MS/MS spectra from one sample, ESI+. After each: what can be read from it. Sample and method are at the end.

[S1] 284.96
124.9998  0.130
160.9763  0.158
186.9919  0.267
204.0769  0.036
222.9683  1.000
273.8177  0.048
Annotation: Level 2: Tris(2-chloroethyl) phosphate | C6H12Cl3O4P | [M+H]+ | O=P(OCCCl)(OCCCl)OCCCl Isomers are not excluded. Class: Organic acids and derivatives > Organic phosphoric acids and derivatives. RT = 1.9 min

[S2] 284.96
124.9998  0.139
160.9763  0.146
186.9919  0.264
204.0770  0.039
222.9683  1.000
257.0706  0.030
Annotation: [M+H]+ of Tris(2-chloroethyl) phosphate (C6H12Cl3O4P); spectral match. O=P(OCCCl)(OCCCl)OCCCl Isomers are not excluded. Belongs to Organic acids and derivatives / Organic phosphoric acids and derivatives. RT = 2.0 min

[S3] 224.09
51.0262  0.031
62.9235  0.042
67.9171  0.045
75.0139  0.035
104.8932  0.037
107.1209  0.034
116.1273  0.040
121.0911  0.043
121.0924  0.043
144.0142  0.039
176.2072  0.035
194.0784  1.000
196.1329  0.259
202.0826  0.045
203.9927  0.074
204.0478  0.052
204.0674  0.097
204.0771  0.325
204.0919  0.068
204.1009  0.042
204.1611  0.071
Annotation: No confident match or formula. RT = 2.3 min

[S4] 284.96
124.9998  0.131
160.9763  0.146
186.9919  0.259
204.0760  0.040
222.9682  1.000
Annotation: [M+H]+ of Tris(2-chloroethyl) phosphate (C6H12Cl3O4P); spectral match. O=P(OCCCl)(OCCCl)OCCCl. Compound class: Organic acids and derivatives > Organic phosphoric acids and derivatives. RT = 2.7 min

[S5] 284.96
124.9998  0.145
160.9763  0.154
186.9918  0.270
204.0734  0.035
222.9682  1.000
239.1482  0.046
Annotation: [M+H]+ of Tris(2-chloroethyl) phosphate (C6H12Cl3O4P); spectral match. O=P(OCCCl)(OCCCl)OCCCl. Class: Organic acids and derivatives > Organic phosphoric acids and derivatives. RT = 2.8 min

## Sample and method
Source given for the study: Bacteria
MS platform: LTQ Orbitrap
Study design: Spore-forming bacteria isolated from marine sediments were fermented and their ethyl acetate extracts profiled by LC-HRMS/MS. Molecular networking was used to compare secondary metabolite production between isolation locations and strains, with medium blanks as controls.
Strain: isolate KP018
Medium: ISP-2 broth with sea salt
Material: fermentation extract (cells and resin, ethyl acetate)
Method: LTQ Orbitrap positive mode
Data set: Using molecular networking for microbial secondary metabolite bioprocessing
Keywords: Actinomycetes, Bacillus
